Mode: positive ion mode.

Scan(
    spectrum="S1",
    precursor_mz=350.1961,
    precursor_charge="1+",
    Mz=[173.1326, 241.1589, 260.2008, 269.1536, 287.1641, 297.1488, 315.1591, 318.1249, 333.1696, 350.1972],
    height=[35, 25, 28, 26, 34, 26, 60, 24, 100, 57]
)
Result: The ion is C19H28NO5+. Observed at 6.9 min.
Annotated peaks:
  350.1972 = C19H28NO5+ (precursor)
  333.1696 = C19H25O5+ loss of NH3
  315.1591 = C19H23O4+ loss of H2O + NH3
  297.1488 = C19H21O3+ loss of 2 H2O + NH3
  287.1641 = C18H23O3+ loss of CH5NO2
  269.1536 = C18H21O2+ loss of CH7NO3
  260.2008 = C17H26NO+ loss of C2H2O4
  241.1589 = C17H21O+
  173.1326 = C13H17+

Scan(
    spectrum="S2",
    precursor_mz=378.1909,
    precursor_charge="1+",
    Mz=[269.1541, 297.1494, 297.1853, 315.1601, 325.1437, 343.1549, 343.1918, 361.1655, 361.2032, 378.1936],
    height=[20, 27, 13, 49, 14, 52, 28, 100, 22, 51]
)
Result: C20H28NO6+; most likely C20H24O6 as [M+NH4]+. No structure assigned. Observed at 7.4 min.
Annotated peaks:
  378.1936 = C20H28NO6+ (precursor)
  361.1655 = C20H25O6+ loss of NH3
  343.1549 = C20H23O5+ loss of H2O + NH3
  325.1437 = C20H21O4+ loss of 2 H2O + NH3
  315.1601 = C19H23O4+ loss of CH5NO2
  297.1494 = C19H21O3+ loss of CH7NO3
  269.1541 = C18H21O2+

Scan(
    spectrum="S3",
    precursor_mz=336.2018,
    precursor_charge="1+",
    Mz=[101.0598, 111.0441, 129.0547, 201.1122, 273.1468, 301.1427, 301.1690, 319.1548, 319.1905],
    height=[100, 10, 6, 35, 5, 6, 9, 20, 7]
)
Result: The ion is C15H30NO7+. Another ion of the same compound would help confirm this. Observed at 7.4 min.
Annotated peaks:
  201.1122 = C10H17O4+
  129.0547 = C6H9O3+
  111.0441 = C6H7O2+
  101.0598 = C5H9O2+

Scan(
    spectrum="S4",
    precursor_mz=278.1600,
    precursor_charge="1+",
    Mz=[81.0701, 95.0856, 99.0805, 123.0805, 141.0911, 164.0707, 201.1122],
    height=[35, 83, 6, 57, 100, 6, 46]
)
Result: The ion is C12H24NO6+. Observed at 7.5 min.
Annotated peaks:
  201.1122 = C10H17O4+ loss of C2H7NO2
  164.0707 = C9H10NO2+
  141.0911 = C8H13O2+
  123.0805 = C8H11O+
  99.0805 = C6H11O+
  95.0856 = C7H11+
  81.0701 = C6H9+

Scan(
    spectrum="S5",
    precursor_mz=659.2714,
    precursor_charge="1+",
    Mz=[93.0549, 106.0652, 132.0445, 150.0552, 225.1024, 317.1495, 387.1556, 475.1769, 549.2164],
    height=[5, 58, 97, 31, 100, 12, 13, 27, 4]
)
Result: C35H39N4O9+; most likely C35H38N4O9 as [M+H]+. No structure assigned. Observed at 7.6 min.
Annotated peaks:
  475.1769 = C28H27O7+
  387.1556 = C20H23N2O6+
  317.1495 = C17H21N2O4+
  225.1024 = C14H13N2O+
  150.0552 = C8H8NO2+
  132.0445 = C8H6NO+
  106.0652 = C7H8N+
  93.0549 = C3H9O3+
Possible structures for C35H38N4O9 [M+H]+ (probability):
  O=C(Nc1ccc(Cc2ccc(NC(=O)OCC(O)CO)cc2)cc1)Nc1ccc(Cc2ccc(NC(=O)OCC(O)CO)cc2)cc1 (in silico) (20%)
  none of these (80%)

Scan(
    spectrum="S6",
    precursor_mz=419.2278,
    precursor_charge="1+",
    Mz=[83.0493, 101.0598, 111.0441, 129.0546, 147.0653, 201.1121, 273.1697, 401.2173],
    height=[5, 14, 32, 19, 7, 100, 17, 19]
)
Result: Tentative: (AA-BD)2 linear (C20H34O9, [M+H]+), O=C(O)CCCCC(=O)OCCCCOC(=O)CCCCC(=O)OCCCCO, or a close isomer. Observed at 7.6 min.
Annotated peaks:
  401.2173 = C20H33O8+ loss of H2O
  201.1121 = C10H17O4+
  147.0653 = C6H11O4+
  129.0546 = C6H9O3+
  111.0441 = C6H7O2+
  101.0598 = C5H9O2+
  83.0493 = C5H7O+

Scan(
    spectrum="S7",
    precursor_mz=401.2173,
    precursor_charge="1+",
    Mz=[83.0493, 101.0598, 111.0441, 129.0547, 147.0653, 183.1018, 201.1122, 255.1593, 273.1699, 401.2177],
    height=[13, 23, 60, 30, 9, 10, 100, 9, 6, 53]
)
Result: The ion is C20H33O8+. Possibly an in-source product of S6. Observed at 7.6 min.
Annotated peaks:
  401.2177 = C20H33O8+ (precursor)
  273.1699 = C14H25O5+
  255.1593 = C14H23O4+
  201.1122 = C10H17O4+
  183.1018 = C10H15O3+
  147.0653 = C6H11O4+
  129.0547 = C6H9O3+
  111.0441 = C6H7O2+
  101.0598 = C5H9O2+
  83.0493 = C5H7O+

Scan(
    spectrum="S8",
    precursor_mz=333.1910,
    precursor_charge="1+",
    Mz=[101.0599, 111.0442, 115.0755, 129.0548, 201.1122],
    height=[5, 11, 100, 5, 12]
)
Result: C16H29O7+; most likely C16H28O7 as [M+H]+. No structure assigned. Observed at 7.7 min.
Annotated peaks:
  201.1122 = C10H17O4+
  129.0548 = C6H9O3+
  115.0755 = C6H11O2+
  111.0442 = C6H7O2+
  101.0599 = C5H9O2+

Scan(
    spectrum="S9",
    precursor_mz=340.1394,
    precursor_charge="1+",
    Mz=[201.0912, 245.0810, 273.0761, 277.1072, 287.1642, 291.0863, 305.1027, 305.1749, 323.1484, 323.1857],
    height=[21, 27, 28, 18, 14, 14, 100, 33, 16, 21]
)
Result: C16H22NO7+; most likely C16H18O7 as [M+NH4]+. No structure assigned. Observed at 7.8 min.
Annotated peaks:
  305.1027 = C16H17O6+ loss of H2O + NH3
  291.0863 = C15H15O6+ loss of CH7NO
  277.1072 = C15H17O5+ loss of CH5NO2
  273.0761 = C15H13O5+ loss of CH9NO2
  245.0810 = C14H13O4+ loss of C2H9NO3
  201.0912 = C13H13O2+

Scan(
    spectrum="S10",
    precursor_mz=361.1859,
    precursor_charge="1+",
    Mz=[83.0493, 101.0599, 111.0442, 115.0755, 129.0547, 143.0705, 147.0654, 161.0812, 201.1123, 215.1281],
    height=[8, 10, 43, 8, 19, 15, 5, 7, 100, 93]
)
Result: C17H29O8+; most likely C17H28O8 as [M+H]+. No structure assigned. Observed at 8.0 min.
Annotated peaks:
  215.1281 = C11H19O4+
  201.1123 = C10H17O4+
  161.0812 = C7H13O4+
  147.0654 = C6H11O4+
  143.0705 = C7H11O3+
  129.0547 = C6H9O3+
  115.0755 = C6H11O2+
  111.0442 = C6H7O2+
  101.0599 = C5H9O2+
  83.0493 = C5H7O+

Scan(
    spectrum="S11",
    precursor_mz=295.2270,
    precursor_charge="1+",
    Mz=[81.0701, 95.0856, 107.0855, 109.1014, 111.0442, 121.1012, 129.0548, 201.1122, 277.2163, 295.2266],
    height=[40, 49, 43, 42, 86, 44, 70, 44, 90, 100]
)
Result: The ion is C18H31O3+. Observed at 8.1 min.
Annotated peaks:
  295.2266 = C18H31O3+ (precursor)
  277.2163 = C18H29O2+ loss of H2O
  129.0548 = C6H9O3+
  121.1012 = C9H13+
  111.0442 = C6H7O2+
  109.1014 = C8H13+
  107.0855 = C8H11+
  95.0856 = C7H11+
  81.0701 = C6H9+

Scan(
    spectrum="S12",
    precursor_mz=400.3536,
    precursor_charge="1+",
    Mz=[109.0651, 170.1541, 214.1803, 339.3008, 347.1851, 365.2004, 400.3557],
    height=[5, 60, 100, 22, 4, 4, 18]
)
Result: C22H46N3O3+; most likely C22H45N3O3 as [M+H]+. No structure assigned. Observed at 8.1 min.
Annotated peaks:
  400.3557 = C22H46N3O3+ (precursor)
  339.3008 = C20H39N2O2+ loss of C2H7NO
  214.1803 = C12H24NO2+
  170.1541 = C10H20NO+
  109.0651 = C7H9O+
Possible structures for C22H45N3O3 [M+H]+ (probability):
  CCCCCCCC(=O)NCCN(CCO)CCNC(=O)CCCCCCC (21%)
  CCCCCCCC(=O)NCCNCCN(CCO)C(=O)CCCCCCC (in silico) (3%)
  none of these (76%)

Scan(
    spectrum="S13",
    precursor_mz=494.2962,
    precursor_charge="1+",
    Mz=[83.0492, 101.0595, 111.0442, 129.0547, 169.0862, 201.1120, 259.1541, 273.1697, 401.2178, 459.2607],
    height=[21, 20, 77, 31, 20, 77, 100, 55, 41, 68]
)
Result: C23H44NO10+; most likely C23H40O10 as [M+NH4]+. No structure assigned. Observed at 8.1 min.
Annotated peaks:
  459.2607 = C23H39O9+ loss of H2O + NH3
  401.2178 = C20H33O8+ loss of C3H11NO2
  273.1697 = C14H25O5+
  259.1541 = C13H23O5+
  201.1120 = C10H17O4+
  169.0862 = C9H13O3+
  129.0547 = C6H9O3+
  111.0442 = C6H7O2+
  101.0595 = C5H9O2+
  83.0492 = C5H7O+

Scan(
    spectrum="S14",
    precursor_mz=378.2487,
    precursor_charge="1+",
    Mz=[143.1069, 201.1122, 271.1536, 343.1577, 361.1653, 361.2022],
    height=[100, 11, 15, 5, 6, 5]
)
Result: C18H36NO7+; most likely C18H32O7 as [M+NH4]+. No structure assigned. Observed at 8.3 min.
Annotated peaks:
  201.1122 = C10H17O4+
  143.1069 = C8H15O2+

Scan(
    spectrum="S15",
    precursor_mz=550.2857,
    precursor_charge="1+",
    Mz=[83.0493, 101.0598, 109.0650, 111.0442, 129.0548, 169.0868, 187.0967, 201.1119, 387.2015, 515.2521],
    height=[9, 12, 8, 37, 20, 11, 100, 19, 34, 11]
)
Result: C25H44NO12+; most likely C25H40O12 as [M+NH4]+. No structure assigned. Observed at 8.4 min.
Annotated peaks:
  387.2015 = C19H31O8+
  201.1119 = C10H17O4+
  187.0967 = C9H15O4+
  169.0868 = C9H13O3+
  129.0548 = C6H9O3+
  111.0442 = C6H7O2+
  109.0650 = C7H9O+
  101.0598 = C5H9O2+
  83.0493 = C5H7O+

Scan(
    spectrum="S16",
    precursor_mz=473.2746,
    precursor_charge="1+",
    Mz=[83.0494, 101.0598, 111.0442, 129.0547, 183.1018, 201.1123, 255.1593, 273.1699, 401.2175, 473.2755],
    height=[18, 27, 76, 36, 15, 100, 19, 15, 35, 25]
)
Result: The ion is C24H41O9+. Another ion of the same compound would help confirm this. Observed at 8.6 min.
Annotated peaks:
  473.2755 = C24H41O9+ (precursor)
  401.2175 = C20H33O8+ loss of C4H8O
  273.1699 = C14H25O5+
  255.1593 = C14H23O4+
  201.1123 = C10H17O4+
  183.1018 = C10H15O3+
  129.0547 = C6H9O3+
  111.0442 = C6H7O2+
  101.0598 = C5H9O2+
  83.0494 = C5H7O+

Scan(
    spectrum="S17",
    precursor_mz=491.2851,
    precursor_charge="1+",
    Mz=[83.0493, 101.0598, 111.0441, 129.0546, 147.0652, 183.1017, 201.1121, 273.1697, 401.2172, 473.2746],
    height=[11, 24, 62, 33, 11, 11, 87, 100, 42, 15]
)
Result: The ion is C24H43O10+. Observed at 8.6 min.
Annotated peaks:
  473.2746 = C24H41O9+ loss of H2O
  401.2172 = C20H33O8+ loss of C4H10O2
  273.1697 = C14H25O5+
  201.1121 = C10H17O4+
  183.1017 = C10H15O3+
  147.0652 = C6H11O4+
  129.0546 = C6H9O3+
  111.0441 = C6H7O2+
  101.0598 = C5H9O2+
  83.0493 = C5H7O+

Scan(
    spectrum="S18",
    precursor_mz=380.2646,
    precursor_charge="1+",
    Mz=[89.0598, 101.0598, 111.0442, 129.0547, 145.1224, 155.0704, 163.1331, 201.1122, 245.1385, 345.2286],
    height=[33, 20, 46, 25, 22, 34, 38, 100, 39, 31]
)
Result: C18H38NO7+; most likely C18H34O7 as [M+NH4]+. No structure assigned. Observed at 8.7 min.
Annotated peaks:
  345.2286 = C18H33O6+ loss of H2O + NH3
  201.1122 = C10H17O4+
  163.1331 = C8H19O3+
  155.0704 = C8H11O3+
  145.1224 = C8H17O2+
  129.0547 = C6H9O3+
  111.0442 = C6H7O2+
  101.0598 = C5H9O2+
  89.0598 = C4H9O2+

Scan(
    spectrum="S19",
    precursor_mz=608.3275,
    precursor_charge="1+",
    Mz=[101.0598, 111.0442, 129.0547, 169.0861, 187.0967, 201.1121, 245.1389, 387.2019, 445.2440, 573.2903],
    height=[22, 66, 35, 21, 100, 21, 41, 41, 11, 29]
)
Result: C28H50NO13+; most likely C28H46O13 as [M+NH4]+. No structure assigned. Observed at 8.7 min.
Annotated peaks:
  573.2903 = C28H45O12+ loss of H2O + NH3
  445.2440 = C22H37O9+
  387.2019 = C19H31O8+
  245.1389 = C12H21O5+
  201.1121 = C10H17O4+
  187.0967 = C9H15O4+
  169.0861 = C9H13O3+
  129.0547 = C6H9O3+
  111.0442 = C6H7O2+
  101.0598 = C5H9O2+

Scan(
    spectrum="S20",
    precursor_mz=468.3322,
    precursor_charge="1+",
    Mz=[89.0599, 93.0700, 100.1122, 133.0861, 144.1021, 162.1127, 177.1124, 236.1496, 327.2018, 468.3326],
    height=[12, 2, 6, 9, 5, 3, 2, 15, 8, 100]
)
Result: [M+H]+ of LDGTS 16:3, C26H45NO6 (rule-based lipid annotation). Double-bond position and branching are not determined. Observed at 8.9 min.
Annotated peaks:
  468.3326 = C26H46NO6+ (precursor)
  236.1496 = C10H22NO5+
  162.1127 = C7H16NO3+
  144.1021 = C7H14NO2+
  100.1122 = C6H14N+
  93.0700 = C7H9+

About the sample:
Source given for the study: Ocean Environmental Samples
MS platform: Q Exactive
Method: Q Exactive
Project: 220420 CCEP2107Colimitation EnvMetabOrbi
